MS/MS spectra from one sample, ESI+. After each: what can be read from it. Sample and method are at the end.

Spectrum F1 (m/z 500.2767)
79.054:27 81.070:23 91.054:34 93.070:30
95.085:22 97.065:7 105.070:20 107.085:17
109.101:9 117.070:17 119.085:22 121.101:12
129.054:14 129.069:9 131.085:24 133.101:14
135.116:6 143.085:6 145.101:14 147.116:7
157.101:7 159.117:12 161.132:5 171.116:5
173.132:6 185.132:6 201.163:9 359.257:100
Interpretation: Fragments are those of a lysophosphatidylethanolamine. Mass fits LPE 20:5, C25H42NO7P, as [M+H]+. Double-bond position and branching are not determined. tR 578 s.
Assigned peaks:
  79.054 C6H7+
  81.070 C6H9+
  91.054 C7H7+
  93.070 C7H9+
  95.085 C7H11+
  97.065 C6H9O+
  105.070 C8H9+
  107.085 C8H11+
  109.101 C8H13+
  117.070 C9H9+
  119.085 C9H11+
  129.054 C6H9O3+
  129.069 C10H9+
  131.085 C10H11+
  135.116 C10H15+
  143.085 C11H11+
  147.116 C11H15+
  157.101 C12H13+
  159.117 C12H15+
  161.132 C12H17+
  171.116 C13H15+
  173.132 C13H17+
  185.132 C14H17+
  201.163 C15H21+
  359.257 C23H35O3+

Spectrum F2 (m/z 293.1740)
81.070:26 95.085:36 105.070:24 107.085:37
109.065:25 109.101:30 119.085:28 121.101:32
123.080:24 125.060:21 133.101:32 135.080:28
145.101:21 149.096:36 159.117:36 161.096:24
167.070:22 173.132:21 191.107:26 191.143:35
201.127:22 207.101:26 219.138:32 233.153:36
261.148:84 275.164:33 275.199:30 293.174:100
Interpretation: Composition C17H25O4+; not identified further. tR 579 s.
Assigned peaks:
  81.070 C6H9+
  95.085 C7H11+
  105.070 C8H9+
  107.085 C8H11+
  109.065 C7H9O+
  109.101 C8H13+
  119.085 C9H11+
  123.080 C8H11O+
  125.060 C7H9O2+
  135.080 C9H11O+
  149.096 C10H13O+
  159.117 C12H15+
  161.096 C11H13O+
  167.070 C9H11O3+
  173.132 C13H17+
  191.107 C12H15O2+
  191.143 C13H19O+
  201.127 C14H17O+ (C3H8O3 lost)
  207.101 C12H15O3+ (C5H10O lost)
  219.138 C14H19O2+ (C3H6O2 lost)
  233.153 C15H21O2+ (C2H4O2 lost)
  261.148 C16H21O3+ (CH4O lost)
  275.164 C17H23O3+ (H2O lost)
  293.174 C17H25O4+ (precursor)

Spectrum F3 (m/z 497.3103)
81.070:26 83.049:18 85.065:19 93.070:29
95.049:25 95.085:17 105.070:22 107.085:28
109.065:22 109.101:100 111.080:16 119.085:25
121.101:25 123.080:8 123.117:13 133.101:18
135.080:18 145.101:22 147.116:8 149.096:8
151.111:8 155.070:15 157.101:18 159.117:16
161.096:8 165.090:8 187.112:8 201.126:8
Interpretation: Likely formula C27H44O8 ([M+H]+, ion C27H45O8+). tR 580 s.
Assigned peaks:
  81.070 C6H9+
  83.049 C5H7O+
  85.065 C5H9O+
  93.070 C7H9+
  95.049 C6H7O+
  95.085 C7H11+
  105.070 C8H9+
  107.085 C8H11+
  109.065 C7H9O+
  109.101 C8H13+
  111.080 C7H11O+
  119.085 C9H11+
  123.080 C8H11O+
  123.117 C9H15+
  135.080 C9H11O+
  147.116 C11H15+
  149.096 C10H13O+
  151.111 C10H15O+
  155.070 C8H11O3+
  157.101 C12H13+
  159.117 C12H15+
  161.096 C11H13O+
  165.090 C10H13O2+
  187.112 C13H15O+
  201.126 C14H17O+

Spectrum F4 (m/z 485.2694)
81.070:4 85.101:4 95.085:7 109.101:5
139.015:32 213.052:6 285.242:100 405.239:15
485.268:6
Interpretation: No confident match or formula. tR 580 s.

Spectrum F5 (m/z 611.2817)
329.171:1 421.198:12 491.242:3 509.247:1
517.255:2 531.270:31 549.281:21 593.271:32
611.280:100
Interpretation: Likely formula C32H44O10 ([M+Na]+, ion C32H44NaO10+). tR 580 s.
Assigned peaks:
  329.171 C18H26NaO4+
  421.198 C24H30NaO5+
  491.242 C30H35O6+
  517.255 C30H38NaO6+ (C2H6O4 lost)
  531.270 C31H40NaO6+ (CH4O4 lost)
  549.281 C31H42NaO7+ (CH2O3 lost)
  593.271 C32H42NaO9+ (H2O lost)
  611.280 C32H44NaO10+ (precursor)

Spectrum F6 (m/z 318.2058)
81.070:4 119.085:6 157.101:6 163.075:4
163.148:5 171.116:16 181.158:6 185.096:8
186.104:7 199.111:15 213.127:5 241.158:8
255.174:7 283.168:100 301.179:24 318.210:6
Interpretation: Composition C19H28NO3+; not identified further. tR 581 s.
Assigned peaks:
  81.070 C6H9+
  119.085 C9H11+
  157.101 C12H13+
  163.075 C10H11O2+
  163.148 C12H19+
  171.116 C13H15+
  181.158 C12H21O+
  185.096 C13H13O+
  199.111 C14H15O+
  213.127 C15H17O+
  241.158 C17H21O+ (C2H7NO2 lost)
  255.174 C18H23O+ (CH5NO2 lost)
  283.168 C19H23O2+ (H2O + NH3 lost)
  301.179 C19H25O3+ (NH3 lost)

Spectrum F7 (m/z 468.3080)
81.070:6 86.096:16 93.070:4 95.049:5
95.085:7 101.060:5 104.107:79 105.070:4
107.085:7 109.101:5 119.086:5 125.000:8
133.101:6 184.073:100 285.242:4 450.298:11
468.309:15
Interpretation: Level 3: LPC 14:0 | C22H46NO7P | [M+H]+. The spectrum gives chain length, not branching or attachment site. tR 582 s.
Assigned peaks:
  81.070 C6H9+
  86.096 C5H12N+
  93.070 C7H9+
  95.049 C6H7O+
  95.085 C7H11+
  101.060 C5H9O2+
  104.107 C5H14NO+
  105.070 C8H9+
  107.085 C8H11+
  109.101 C8H13+
  119.086 C9H11+
  125.000 C2H6O4P+
  184.073 C5H15NO4P+
  285.242 C17H33O3+
  450.298 C22H45NO6P+ (H2O lost)
  468.309 C22H47NO7P+ (precursor)

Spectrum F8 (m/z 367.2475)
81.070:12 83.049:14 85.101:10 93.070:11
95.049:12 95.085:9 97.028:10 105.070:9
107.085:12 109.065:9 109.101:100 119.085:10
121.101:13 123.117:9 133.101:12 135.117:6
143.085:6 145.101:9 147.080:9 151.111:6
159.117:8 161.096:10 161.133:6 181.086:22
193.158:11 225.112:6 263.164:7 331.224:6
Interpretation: Composition C21H35O5+; not identified further. tR 582 s.
Assigned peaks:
  81.070 C6H9+
  83.049 C5H7O+
  85.101 C6H13+
  93.070 C7H9+
  95.049 C6H7O+
  95.085 C7H11+
  97.028 C5H5O2+
  105.070 C8H9+
  107.085 C8H11+
  109.065 C7H9O+
  109.101 C8H13+
  119.085 C9H11+
  123.117 C9H15+
  135.117 C10H15+
  143.085 C11H11+
  147.080 C10H11O+
  151.111 C10H15O+
  159.117 C12H15+
  161.096 C11H13O+
  161.133 C12H17+
  181.086 C10H13O3+
  193.158 C13H21O+
  225.112 C12H17O4+
  263.164 C16H23O3+

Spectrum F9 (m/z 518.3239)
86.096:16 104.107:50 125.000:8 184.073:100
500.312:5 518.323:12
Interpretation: LPC 18:3, C26H48NO7P, [M+H]+; lysophosphatidylcholine by its class-specific fragments. tR 583 s.
Assigned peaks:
  86.096 C5H12N+
  104.107 C5H14NO+
  125.000 C2H6O4P+
  184.073 C5H15NO4P+
  500.312 C26H47NO6P+ (H2O lost)
  518.323 C26H49NO7P+ (precursor)

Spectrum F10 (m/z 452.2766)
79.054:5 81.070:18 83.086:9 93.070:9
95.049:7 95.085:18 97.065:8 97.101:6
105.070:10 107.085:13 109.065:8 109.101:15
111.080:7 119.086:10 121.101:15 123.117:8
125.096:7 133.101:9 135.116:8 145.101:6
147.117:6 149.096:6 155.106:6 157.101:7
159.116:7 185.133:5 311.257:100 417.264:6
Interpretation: LPE 16:1, C21H42NO7P, [M+H]+; lysophosphatidylethanolamine by its class-specific fragments. tR 584 s.
Assigned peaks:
  79.054 C6H7+
  81.070 C6H9+
  83.086 C6H11+
  93.070 C7H9+
  95.049 C6H7O+
  95.085 C7H11+
  97.065 C6H9O+
  97.101 C7H13+
  105.070 C8H9+
  107.085 C8H11+
  109.065 C7H9O+
  109.101 C8H13+
  111.080 C7H11O+
  119.086 C9H11+
  123.117 C9H15+
  125.096 C8H13O+
  135.116 C10H15+
  147.117 C11H15+
  149.096 C10H13O+
  155.106 C9H15O2+
  157.101 C12H13+
  159.116 C12H15+
  185.133 C14H17+
  311.257 C19H35O3+

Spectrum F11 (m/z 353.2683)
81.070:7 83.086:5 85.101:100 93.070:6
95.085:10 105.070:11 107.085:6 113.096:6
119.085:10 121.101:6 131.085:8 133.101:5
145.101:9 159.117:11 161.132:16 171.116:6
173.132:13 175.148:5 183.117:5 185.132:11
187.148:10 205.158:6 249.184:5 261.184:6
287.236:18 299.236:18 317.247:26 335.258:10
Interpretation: Likely formula C21H36O4 ([M+H]+, ion C21H37O4+). tR 584 s.
Assigned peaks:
  81.070 C6H9+
  83.086 C6H11+
  85.101 C6H13+
  93.070 C7H9+
  95.085 C7H11+
  105.070 C8H9+
  107.085 C8H11+
  113.096 C7H13O+
  119.085 C9H11+
  131.085 C10H11+
  159.117 C12H15+
  161.132 C12H17+
  171.116 C13H15+
  173.132 C13H17+
  175.148 C13H19+
  183.117 C14H15+
  185.132 C14H17+
  187.148 C14H19+
  205.158 C14H21O+
  249.184 C16H25O2+
  287.236 C20H31O+ (CH6O3 lost)
  299.236 C21H31O+ (3 H2O lost)
  317.247 C21H33O2+ (2 H2O lost)
  335.258 C21H35O3+ (H2O lost)

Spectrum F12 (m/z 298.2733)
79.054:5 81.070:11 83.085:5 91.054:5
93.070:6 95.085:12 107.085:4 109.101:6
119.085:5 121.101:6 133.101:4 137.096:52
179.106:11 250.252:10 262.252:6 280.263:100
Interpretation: Likely formula C18H35NO2 ([M+H]+, ion C18H36NO2+). tR 584 s.
Assigned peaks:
  79.054 C6H7+
  81.070 C6H9+
  83.085 C6H11+
  91.054 C7H7+
  93.070 C7H9+
  95.085 C7H11+
  107.085 C8H11+
  109.101 C8H13+
  119.085 C9H11+
  137.096 C9H13O+
  250.252 C17H32N+ (CH4O2 lost)
  262.252 C18H32N+ (2 H2O lost)
  280.263 C18H34NO+ (H2O lost)

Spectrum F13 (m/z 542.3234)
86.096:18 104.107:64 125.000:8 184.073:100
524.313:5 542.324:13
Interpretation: lysophosphatidylcholine; LPC 20:5; C28H48NO7P; [M+H]+. tR 586 s.
Assigned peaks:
  86.096 C5H12N+
  104.107 C5H14NO+
  125.000 C2H6O4P+
  184.073 C5H15NO4P+
  524.313 C28H47NO6P+ (H2O lost)
  542.324 C28H49NO7P+ (precursor)

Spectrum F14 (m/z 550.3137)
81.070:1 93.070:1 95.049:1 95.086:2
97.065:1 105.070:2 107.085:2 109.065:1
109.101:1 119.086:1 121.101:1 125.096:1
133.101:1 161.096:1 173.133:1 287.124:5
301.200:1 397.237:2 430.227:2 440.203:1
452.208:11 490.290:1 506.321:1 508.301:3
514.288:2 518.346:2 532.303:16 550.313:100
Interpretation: Composition C31H45NNaO6+; not identified further. This ion alone may not settle the call. tR 586 s.
Assigned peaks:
  81.070 C6H9+
  93.070 C7H9+
  95.049 C6H7O+
  95.086 C7H11+
  97.065 C6H9O+
  105.070 C8H9+
  107.085 C8H11+
  109.065 C7H9O+
  109.101 C8H13+
  119.086 C9H11+
  125.096 C8H13O+
  161.096 C11H13O+
  173.133 C13H17+
  287.124 C15H20NaO4+
  301.200 C16H29O5+
  397.237 C25H33O4+
  440.203 C23H31NNaO6+
  490.290 C29H41NNaO4+ (C2H4O2 lost)
  508.301 C29H43NNaO5+ (C2H2O lost)
  532.303 C31H43NNaO5+ (H2O lost)
  550.313 C31H45NNaO6+ (precursor)

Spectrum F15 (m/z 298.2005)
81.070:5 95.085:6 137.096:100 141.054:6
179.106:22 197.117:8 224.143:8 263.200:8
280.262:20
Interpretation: Likely formula C16H24O4 ([M+NH4]+, ion C16H28NO4+). tR 586 s.
Assigned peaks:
  81.070 C6H9+
  95.085 C7H11+
  137.096 C9H13O+
  141.054 C7H9O3+
  179.106 C11H15O2+
  197.117 C11H17O3+

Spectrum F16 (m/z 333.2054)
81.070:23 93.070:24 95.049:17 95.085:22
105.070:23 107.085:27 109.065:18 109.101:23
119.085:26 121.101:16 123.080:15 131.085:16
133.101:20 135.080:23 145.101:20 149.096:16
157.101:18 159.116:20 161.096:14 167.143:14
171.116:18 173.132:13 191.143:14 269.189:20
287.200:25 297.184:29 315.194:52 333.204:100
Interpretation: Composition C20H29O4+; not identified further. tR 587 s.
Assigned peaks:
  81.070 C6H9+
  93.070 C7H9+
  95.049 C6H7O+
  95.085 C7H11+
  105.070 C8H9+
  107.085 C8H11+
  109.065 C7H9O+
  109.101 C8H13+
  119.085 C9H11+
  123.080 C8H11O+
  131.085 C10H11+
  135.080 C9H11O+
  149.096 C10H13O+
  157.101 C12H13+
  159.116 C12H15+
  161.096 C11H13O+
  167.143 C11H19O+
  171.116 C13H15+
  173.132 C13H17+
  191.143 C13H19O+
  269.189 C19H25O+ (CH2O2 + H2O lost)
  287.200 C19H27O2+ (CH2O2 lost)
  297.184 C20H25O2+ (2 H2O lost)
  315.194 C20H27O3+ (H2O lost)
  333.204 C20H29O4+ (precursor)

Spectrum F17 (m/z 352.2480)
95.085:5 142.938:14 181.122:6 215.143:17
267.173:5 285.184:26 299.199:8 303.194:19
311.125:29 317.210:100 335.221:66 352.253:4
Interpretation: Likely formula C20H30O4 ([M+NH4]+, ion C20H34NO4+). tR 588 s.
Assigned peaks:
  95.085 C7H11+
  181.122 C11H17O2+
  267.173 C19H23O+ (CH11NO3 lost)
  285.184 C19H25O2+ (CH9NO2 lost)
  299.199 C20H27O2+ (2 H2O + NH3 lost)
  303.194 C19H27O3+ (CH7NO lost)
  317.210 C20H29O3+ (H2O + NH3 lost)
  335.221 C20H31O4+ (NH3 lost)

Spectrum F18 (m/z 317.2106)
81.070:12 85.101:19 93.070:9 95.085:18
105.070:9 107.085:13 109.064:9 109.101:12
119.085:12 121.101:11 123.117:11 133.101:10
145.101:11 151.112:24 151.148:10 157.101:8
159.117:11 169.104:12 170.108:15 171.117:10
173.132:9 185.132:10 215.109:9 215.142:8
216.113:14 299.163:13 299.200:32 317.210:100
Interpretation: Composition C20H29O3+; not identified further. tR 588 s.
Assigned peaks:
  81.070 C6H9+
  85.101 C6H13+
  93.070 C7H9+
  95.085 C7H11+
  105.070 C8H9+
  107.085 C8H11+
  109.064 C7H9O+
  109.101 C8H13+
  119.085 C9H11+
  123.117 C9H15+
  151.112 C10H15O+
  151.148 C11H19+
  157.101 C12H13+
  159.117 C12H15+
  171.117 C13H15+
  173.132 C13H17+
  185.132 C14H17+
  215.142 C15H19O+
  216.113 C14H16O2+•
  299.200 C20H27O2+ (H2O lost)
  317.210 C20H29O3+ (precursor)

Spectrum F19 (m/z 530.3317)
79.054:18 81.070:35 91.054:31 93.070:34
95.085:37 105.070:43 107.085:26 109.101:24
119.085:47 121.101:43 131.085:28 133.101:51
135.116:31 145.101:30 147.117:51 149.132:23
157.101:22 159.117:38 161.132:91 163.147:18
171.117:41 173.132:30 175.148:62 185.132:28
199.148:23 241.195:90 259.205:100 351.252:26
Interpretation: Likely formula C27H44O9 ([M+NH4]+, ion C27H48NO9+). tR 591 s.
Assigned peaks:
  79.054 C6H7+
  81.070 C6H9+
  91.054 C7H7+
  93.070 C7H9+
  95.085 C7H11+
  105.070 C8H9+
  107.085 C8H11+
  109.101 C8H13+
  119.085 C9H11+
  131.085 C10H11+
  135.116 C10H15+
  147.117 C11H15+
  149.132 C11H17+
  157.101 C12H13+
  159.117 C12H15+
  161.132 C12H17+
  163.147 C12H19+
  171.117 C13H15+
  173.132 C13H17+
  175.148 C13H19+
  185.132 C14H17+
  199.148 C15H19+
  241.195 C18H25+
  259.205 C18H27O+
  351.252 C21H35O4+

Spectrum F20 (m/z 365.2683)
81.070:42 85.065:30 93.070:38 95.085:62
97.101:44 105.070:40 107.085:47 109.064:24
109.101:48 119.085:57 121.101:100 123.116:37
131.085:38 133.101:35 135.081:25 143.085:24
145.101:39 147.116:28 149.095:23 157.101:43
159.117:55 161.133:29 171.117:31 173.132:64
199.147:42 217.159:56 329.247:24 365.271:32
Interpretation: Likely formula C22H36O4 ([M+H]+, ion C22H37O4+). tR 591 s.
Assigned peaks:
  81.070 C6H9+
  85.065 C5H9O+
  93.070 C7H9+
  95.085 C7H11+
  97.101 C7H13+
  105.070 C8H9+
  107.085 C8H11+
  109.064 C7H9O+
  109.101 C8H13+
  119.085 C9H11+
  123.116 C9H15+
  131.085 C10H11+
  135.081 C9H11O+
  143.085 C11H11+
  147.116 C11H15+
  149.095 C10H13O+
  157.101 C12H13+
  159.117 C12H15+
  161.133 C12H17+
  171.117 C13H15+
  173.132 C13H17+
  199.147 C15H19+
  217.159 C15H21O+
  329.247 C22H33O2+ (2 H2O lost)
  365.271 C22H37O4+ (precursor)
